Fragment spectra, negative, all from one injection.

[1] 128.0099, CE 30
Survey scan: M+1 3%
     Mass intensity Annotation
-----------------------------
  41.9985        37 CNO- loss of C2H2N2O2
  44.9981         1
  83.9518         1
  84.9385        22
  85.0042        13 C2HN2O2- loss of HNCO
  85.0293         2
  99.9254         1
 128.0098       100 C3H2N3O3- precursor
ID: Composition C3H2N3O3-; not identified further. Estimated probability 1.00. Retention 5.9 min.

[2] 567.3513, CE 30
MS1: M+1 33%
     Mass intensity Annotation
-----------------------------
  63.0401         2
  71.0137         5 C3H3O2-
  75.0086         9 C2H3O3-
  85.0294        22 C4H5O2-
  87.0089         3
  89.0241         3
  95.0136         6 C5H3O2-
  99.0086        13 C4H3O3-
 103.0035        10 C3H3O4-
 113.0241       100 C5H5O3-
 115.0036         4 C4H3O4-
 116.9285         3
 117.0191         9 C4H5O4-
 129.0191         7 C5H5O4-
 152.9967         3
 157.0139         5 C6H5O5-
 175.0244        30 C6H7O6-
 182.8876         3
 224.0685         6
 225.0739         2
 281.2478        34 C18H33O2-
 282.2513        39
 391.3210        60 C25H43O3-
 392.3276         3
 506.3266         2
 507.3274        16
 549.3464         2
 567.3523        42 C31H51O9- precursor
ID: Composition C31H51O9-; not identified further. Estimated probability 0.95. Retention 5.8 min.

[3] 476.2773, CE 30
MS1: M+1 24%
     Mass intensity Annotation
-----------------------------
  52.9207         4
  74.0089         1
  78.9588         6    O3P-
 142.0490         1
 152.9952        19 C3H6O5P-
 166.1519         1
 171.0060        14 C3H8O6P-
 283.2650         2
 402.2394         8 C20H37NO5P- loss of C3H6O2
 476.2770       100 C23H43NO7P- precursor
ID: Composition C23H43NO7P-; not identified further. Estimated probability 0.99. Retention 6.0 min.

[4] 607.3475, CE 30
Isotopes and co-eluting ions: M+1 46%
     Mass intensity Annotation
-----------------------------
  71.0138         4
  75.0087         9 C2H3O3-
  78.9589         1
  85.0293        15 C4H5O2-
  87.0088         2
  89.0244         2
  95.0137         5 C5H3O2-
  99.0085         9 C4H3O3-
 100.9334         1
 103.0034         6 C3H3O4-
 113.0242        71 C5H5O3-
 115.0037         3
 116.9282         4
 117.0190         6 C4H5O4-
 129.0192         5 C5H5O4-
 152.9955         1
 157.0141         4 C6H5O5-
 175.0246        26 C6H7O6-
 304.2624         2
 391.4324         1
 431.3153       100 C27H43O4-
 431.3939         1
 432.3177         5
 457.3860         1
 545.3444        11
 589.3369         4 C33H49O9- loss of H2O
 607.3468        39 C33H51O10- precursor
ID: Ion formula probably C33H51O10-. Estimated probability 0.74. Retention 5.9 min.

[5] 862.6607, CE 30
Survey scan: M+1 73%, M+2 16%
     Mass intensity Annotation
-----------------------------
 100.9334         6
 101.0241        30 C4H5O3-
 113.0241        13 C5H5O3-
 116.9283        13
 119.0347        34 C4H7O4-
 128.0101         3
 131.0347         2
 134.8945         2
 143.0350         4 C6H7O4-
 144.9242         3
 149.0451         2
 152.9962         4
 161.0454         5 C6H9O5-
 162.9492         2
 179.0561        10 C6H11O6-
 241.0122         2
 296.7769         2
 309.3167         4
 355.3217         9 C22H43O3-
 380.3488         2
 410.3119         2
 410.3626       100 C25H48NO3-
 411.3668         8
 419.2561         2
 588.8532         2
 636.5856         3
 654.6055        19
 816.6542        14 C46H90NO10- loss of CH2O2
ID: Composition C47H92NO12-; not identified further. Estimated probability 0.98. Retention 6.0 min.

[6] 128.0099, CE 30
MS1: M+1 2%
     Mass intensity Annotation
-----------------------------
  41.9985        35 CNO- loss of C2H2N2O2
  44.9981         1
  83.9520         1
  84.9385        23
  85.0042        13 C2HN2O2- loss of HNCO
  85.0294         2
  99.9255         1
 128.0098       100 C3H2N3O3- precursor
ID: Composition C3H2N3O3-; not identified further. Estimated probability 1.00. Retention 5.9 min.

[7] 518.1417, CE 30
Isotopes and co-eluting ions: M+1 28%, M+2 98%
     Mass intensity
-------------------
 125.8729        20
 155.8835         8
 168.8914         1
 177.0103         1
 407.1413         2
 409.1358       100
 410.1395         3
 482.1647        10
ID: No annotation. Retention 6.0 min.

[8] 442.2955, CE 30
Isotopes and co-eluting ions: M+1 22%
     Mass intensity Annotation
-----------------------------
  58.0298         3
  78.9859         1
  91.0553        10   C7H7-
 100.9332         2
 113.0970         2
 147.0449        14 C9H7O2-
 164.0714        88 C9H10NO2-
 206.1541         2
 276.2341         2
 294.2438         4 C18H32NO2-
 306.2420         2
 442.2959       100 C27H40NO4- precursor
ID: Ion C27H40NO4-, likely [M-H]- of C27H41NO4; structure open. Estimated probability 0.99. Retention 6.0 min.

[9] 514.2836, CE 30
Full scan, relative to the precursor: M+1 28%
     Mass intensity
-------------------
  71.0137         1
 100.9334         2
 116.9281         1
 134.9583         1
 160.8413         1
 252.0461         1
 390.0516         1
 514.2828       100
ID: Unassigned. Retention 5.9 min.

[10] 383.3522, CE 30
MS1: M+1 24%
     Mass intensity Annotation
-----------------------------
  72.9929         1  C2HO3-
  73.9354         1
 100.9335         3
 116.9286         1
 156.9230         2
 337.3470        11 C23H45O- loss of CH2O2
 338.1419         2
 383.3516       100 C24H47O3- precursor
ID: Composition C24H47O3-; not identified further. Estimated probability 1.00. Retention 5.9 min.

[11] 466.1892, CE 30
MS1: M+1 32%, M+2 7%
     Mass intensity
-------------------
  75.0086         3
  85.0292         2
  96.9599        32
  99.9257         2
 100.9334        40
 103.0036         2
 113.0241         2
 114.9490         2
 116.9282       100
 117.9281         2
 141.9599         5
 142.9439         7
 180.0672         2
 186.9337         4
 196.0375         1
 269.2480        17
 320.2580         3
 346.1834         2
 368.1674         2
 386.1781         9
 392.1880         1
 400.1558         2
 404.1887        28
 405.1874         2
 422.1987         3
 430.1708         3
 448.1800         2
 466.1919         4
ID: Not annotated. Retention 5.9 min.

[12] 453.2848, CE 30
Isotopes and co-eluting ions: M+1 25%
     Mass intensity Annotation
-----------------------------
  55.0189         1
  57.0344         6  C3H5O-
  59.0136         3 C2H3O2-
  71.0138         5 C3H3O2-
  73.0297         1
  75.0086        52 C2H3O3-
  83.0136         2
  85.0293        46 C4H5O2-
  87.0085         2
  87.0443         1
  88.0158         1
  95.0136         6 C5H3O2-
  99.0088         2 C4H3O3-
 101.0242         2
 113.0241        32 C5H5O3-
 115.0036         2
 116.9286         2
 117.0187         1
 120.9598         7
 129.0190         3 C5H5O4-
 152.9947         1
 157.0137         3 C6H5O5-
 256.2346         1
 393.2639         5 C23H37O5- loss of C2H4O2
 407.2786        12 C24H39O5- loss of CH2O2
 411.3851         3
 435.2751         4 C25H39O6- loss of H2O
 453.2848       100 C25H41O7- precursor
ID: Composition C25H41O7-; not identified further. Estimated probability 0.99. Retention 5.9 min.

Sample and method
Species: Mus musculus
Acquired on: Thermo Orbitrap Exploris 120
Preparation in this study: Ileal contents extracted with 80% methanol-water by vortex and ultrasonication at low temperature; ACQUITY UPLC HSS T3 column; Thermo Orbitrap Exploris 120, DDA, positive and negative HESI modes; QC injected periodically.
Dose: 12 mg/kg
Material: ileal contents
Extract: 80% methanol-water
Strain: C57BL/6J
Treatment: sodium fluoride (gavage)
Time: 8 weeks
Dataset: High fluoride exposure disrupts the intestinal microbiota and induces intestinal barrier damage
